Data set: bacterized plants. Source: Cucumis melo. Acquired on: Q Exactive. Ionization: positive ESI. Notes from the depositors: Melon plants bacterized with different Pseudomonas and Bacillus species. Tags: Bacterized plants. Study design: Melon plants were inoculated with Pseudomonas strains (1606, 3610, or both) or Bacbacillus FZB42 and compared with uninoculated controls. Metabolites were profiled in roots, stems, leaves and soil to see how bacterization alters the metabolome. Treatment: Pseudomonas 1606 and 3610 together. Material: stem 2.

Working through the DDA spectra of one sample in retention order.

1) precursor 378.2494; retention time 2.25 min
81.070|404(C6H9+)  93.070|3835(C7H9+)  107.086|8437(C8H11+)  135.026|448  135.117|9999(C10H15+)  145.050|417(C6H9O4+)  153.128|1953(C10H17O+)  181.032|707  181.123|572(C11H17O2+)
Call: C18H36NO7+; most likely C18H32O7 as [M+NH4]+. No structure assigned. Confidence 0.97.

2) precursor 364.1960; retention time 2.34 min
93.070|799(C7H9+)  107.086|9999(C8H11+)  121.101|3152(C9H13+)  125.096|417(C8H13O+)  149.096|1603(C10H13O+)  167.107|4782(C10H15O2+)  171.149|502
Call: C16H30NO8+; most likely C16H26O8 as [M+NH4]+. No structure assigned. Confidence 0.95.

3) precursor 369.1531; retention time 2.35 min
144.162|321  162.093|384  175.039|655(C10H7O3+)  207.066|1838  207.100|1985(C10H16NaO3+)  325.163|2956(C15H26NaO6+ (CO2 lost))  369.153|9999(C16H26NaO8+ (precursor))
Call: C16H26NaO8+; most likely C16H26O8 as [M+Na]+. No structure assigned. Another ion of the same compound would help confirm this. Confidence 0.93.

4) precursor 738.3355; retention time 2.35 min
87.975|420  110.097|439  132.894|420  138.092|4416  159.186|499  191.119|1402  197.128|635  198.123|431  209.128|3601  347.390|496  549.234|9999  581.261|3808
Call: Not annotated.

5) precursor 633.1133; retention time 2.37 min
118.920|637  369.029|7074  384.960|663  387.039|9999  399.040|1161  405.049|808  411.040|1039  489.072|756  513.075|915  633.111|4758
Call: No annotation.

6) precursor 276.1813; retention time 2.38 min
99.081|4211(C6H11O+)  100.076|419(C5H10NO+)  104.070|453(C4H10NO2+)  120.066|585(C4H10NO3+)  124.076|925(C7H10NO+)  142.086|2428(C7H12NO2+)  155.107|429(C9H15O2+)  160.097|9999(C7H14NO3+)  258.169|1140  276.181|2639(C13H26NO5+ (precursor))
Call: C13H26NO5+; most likely C13H25NO5 as [M+H]+. No structure assigned. Confidence 0.81.

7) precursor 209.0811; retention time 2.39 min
81.070|730(C6H9+)  84.960|2428  91.054|2282(C7H7+)  93.034|2259(C6H5O+)  93.070|1758(C7H9+)  97.065|1305(C6H9O+)  106.041|5112(C7H6O+•)  107.085|1445(C8H11+)  109.065|1660(C7H9O+)  121.065|7514(C8H9O+ (C3H4O3 lost))  121.101|782(C9H13+ (C2O4 lost))  125.060|1691(C7H9O2+ (C4H4O2 lost))  133.101|1407  135.080|764(C9H11O+ (C2H2O3 lost))  149.060|9999(C9H9O2+ (C2H4O2 lost))  153.091|2668(C9H13O2+ (C2O2 lost))  163.076|1337(C10H11O2+ (CH2O2 lost))  177.055|3388(C10H9O3+ (CH4O lost))  181.087|2191(C10H13O3+ (CO lost))  191.070|736(C11H11O3+ (H2O lost))  191.143|1279  209.081|1902(C11H13O4+ (precursor))
Call: Composition C11H13O4+; not identified further. Confidence 1.00.

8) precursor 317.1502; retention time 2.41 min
108.081|769(C7H10N+)  121.101|463(C9H13+)  134.061|574(C8H8NO+)  148.076|654(C9H10NO+)  152.071|1191(C8H10NO2+)  155.816|430  166.086|597(C9H12NO2+)  226.124|918(C15H16NO+ (C2H5NO3 lost))  229.134|9999(C14H17N2O+ (C3H4O3 lost))  256.810|522  271.144|3586(C16H19N2O2+ (CH2O2 lost))  289.154|8422(C16H21N2O3+ (CO lost))
Call: Composition C17H21N2O4+; not identified further. Confidence 1.00.

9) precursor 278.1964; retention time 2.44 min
86.060|1985(C4H8NO+)  114.128|1416(C7H16N+)  128.144|9999(C8H18N+)  130.123|657(C7H16NO+)  156.139|1854(C9H18NO+)  170.154|2639(C10H20NO+)  216.160|4526(C11H22NO3+ (C2H6O2 lost))  232.191|673(C12H26NO3+ (CH2O2 lost))  234.171|1180(C11H24NO4+ (C2H4O lost))  260.186|1438(C13H26NO4+ (H2O lost))  278.197|1260(C13H28NO5+ (precursor))
Call: C13H28NO5+; most likely C13H27NO5 as [M+H]+. No structure assigned. Confidence 0.84.

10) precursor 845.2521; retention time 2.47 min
145.029|2381(C9H5O2+)  177.055|9999(C10H9O3+)  215.071|475(C13H11O3+)  219.066|1949(C12H11O4+)  233.081|438(C13H13O4+)  251.092|6225(C13H15O5+)  283.061|3032(C16H11O5+)  313.070|5331(C17H13O6+)  337.072|1965(C19H13O6+)  349.072|431(C20H13O6+)  367.082|1339(C20H15O7+)  379.082|591(C21H15O7+)  395.133|1404(C19H23O9+)  397.092|946(C21H17O8+)  415.104|1058(C21H19O9+)  433.113|1221(C21H21O10+)
Call: Composition C40H45O20+; not identified further. Likely class: Flavonoids. Confidence 0.95.

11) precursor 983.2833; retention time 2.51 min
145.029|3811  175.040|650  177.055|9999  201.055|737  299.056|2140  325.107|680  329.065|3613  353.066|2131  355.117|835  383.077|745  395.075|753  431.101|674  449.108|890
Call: No annotation.

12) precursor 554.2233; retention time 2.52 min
85.029|680  174.068|943  187.075|1158(C12H11O2+)  189.091|2367(C12H13O2+)  215.070|920(C13H11O3+)  233.081|9999(C13H13O4+)  251.091|1022(C13H15O5+)
Call: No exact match. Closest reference: Isolariciresinol 9'-O-glucoside, COc1cc(C2c3cc(O)c(OC)cc3CC(CO)C2COC2OC(CO)C(O)C(O)C2O)ccc1O ([M+NH4]+ 540.2439), shifted by +13.9793 (+O -H2). Ion C26H36NO12+, neutral C26H32O12. Most simply CH2 oxidized to a carbonyl, position undetermined. The formula is firmer than the structure.

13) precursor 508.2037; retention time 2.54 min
99.044|778(C5H7O2+)  107.049|1483(C7H7O+)  119.086|1675(C9H11+)  133.101|2157(C10H13+)  143.086|1034(C11H11+)  147.081|2370(C10H11O+)  161.096|9999(C11H13O+)  165.091|1631(C10H13O2+)  179.107|2082(C11H15O2+)  189.091|2597(C12H13O2+)  207.102|6889(C12H15O3+)  225.113|969(C12H17O4+)  311.112|1578(C15H19O7+)  329.123|7187(C15H21O8+)
Call: C21H34NO13+; most likely C21H30O13 as [M+NH4]+. No structure assigned. Confidence 0.99.

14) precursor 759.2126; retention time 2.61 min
163.040|1090(C9H7O3+)  165.055|9999(C9H9O3+)  283.061|3996(C16H11O5+)  309.100|402  313.070|5605(C17H13O6+)  337.071|2464(C19H13O6+)  367.081|961(C20H15O7+)  397.092|506(C21H17O8+)  415.104|1460  433.113|1284(C21H21O10+)
Call: C36H39O18+; most likely C36H38O18 as [M+H]+. No structure assigned. Likely class: Tannins. Confidence 0.99.

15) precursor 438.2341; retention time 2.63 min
81.070|644(C6H9+)  85.029|5703(C4H5O2+)  97.029|5654(C5H5O2+)  107.049|1960(C7H7O+)  109.101|9999(C8H13+)  115.039|2163(C5H7O3+)  127.039|1775(C6H7O3+)  133.049|2673(C5H9O4+)  133.078|416  145.050|3464(C6H9O4+)  163.060|530(C6H11O5+)  300.834|454  306.681|461  315.131|502
Call: C19H36NO10+; most likely C19H32O10 as [M+NH4]+. No structure assigned. Likely class: Fatty Acyls. Confidence 0.96.
Chance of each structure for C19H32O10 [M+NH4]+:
C=CC(CCC=CC)OC1OC(COC2OCC(O)C(O)C2O)C(O)C(O)C1O (in silico) 0.13
other 0.87

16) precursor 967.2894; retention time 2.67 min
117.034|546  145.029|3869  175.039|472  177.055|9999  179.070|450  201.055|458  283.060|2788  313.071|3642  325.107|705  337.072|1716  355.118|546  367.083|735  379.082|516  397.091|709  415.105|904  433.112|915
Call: No annotation.

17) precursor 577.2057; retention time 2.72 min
146.033|478  163.039|427(C9H7O3+)  177.055|597(C10H9O3+)  178.059|520  193.894|425  275.089|559(C13H16NaO5+)  294.088|1036(C18H14O4+•)  325.105|9999(C17H18NaO5+)  577.205|1760(C30H34NaO10+ (precursor))
Call: C30H34NaO10+; most likely C30H34O10 as [M+Na]+. No structure assigned. Confidence 0.93.
Chance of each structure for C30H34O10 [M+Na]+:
COC1=CC2(C=CC1=O)C(CO)C(c1ccc(O)c(OC)c1)OC2C(CO)Oc1ccc(C=CCO)cc1OC 0.12
other 0.88

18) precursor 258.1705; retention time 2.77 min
79.054|221(C6H7+)  80.050|464(C5H6N+)  81.057|186  81.070|361(C6H9+)  82.065|256(C5H8N+)  87.044|300(C4H7O2+)  93.070|340(C7H9+)  95.086|481(C7H11+)  98.060|595(C5H8NO+)  108.081|298(C7H10N+)  109.101|300(C8H13+)  121.101|231(C9H13+)  137.120|336  150.128|192(C10H16N+)  154.123|1549(C9H16NO+)  158.081|147(C7H12NO3+)  171.089|1324  174.076|211(C7H12NO4+ (C6H12 lost))  176.092|150(C7H14NO4+ (C6H10 lost))  189.100|1216  240.160|1294(C13H22NO3+ (H2O lost))  258.170|9999(C13H24NO4+ (precursor))
Call: Composition C13H24NO4+; not identified further. Confidence 1.00.

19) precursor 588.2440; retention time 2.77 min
137.060|9999(C8H9O2+)  151.076|555(C9H11O2+)  161.060|1103(C10H9O2+)  191.070|614(C11H11O3+)  203.070|1167(C12H11O3+)  207.066|1068(C11H11O4+)  209.081|5854(C11H13O4+)  237.091|435(C16H13O2+)  253.087|582(C16H13O3+)  265.085|2732  267.102|594(C17H15O3+)  277.086|576(C18H13O3+)  283.097|506(C17H15O4+)  285.112|3662(C17H17O4+)  297.113|4240(C18H17O4+)  309.112|1024(C19H17O4+)  323.128|416(C20H19O4+)  331.118|461(C18H19O6+)  369.134|2946(C21H21O6+)  463.176|666(C27H27O7+)  475.175|1418(C28H27O7+)  493.186|3056(C28H29O8+ (C2H9NO3 lost))
Call: C30H38NO11+; most likely C30H34O11 as [M+NH4]+. No structure assigned. Confidence 0.98.

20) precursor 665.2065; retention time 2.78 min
127.039|699(C6H7O3+)  215.092|490(C10H15O5+)  283.060|4052(C16H11O5+)  295.061|413(C17H11O5+)  309.077|558(C18H13O5+)  313.070|9999(C17H13O6+)  337.072|3994(C19H13O6+)  349.070|404(C20H13O6+)  353.967|482  361.070|535(C21H13O6+)  367.082|1573(C20H15O7+)  379.080|1307(C21H15O7+)  397.096|714  415.102|1671(C21H19O9+)  433.113|2199(C21H21O10+)
Call: C31H37O16+; most likely C31H36O16 as [M+H]+. No structure assigned. Confidence 0.99.
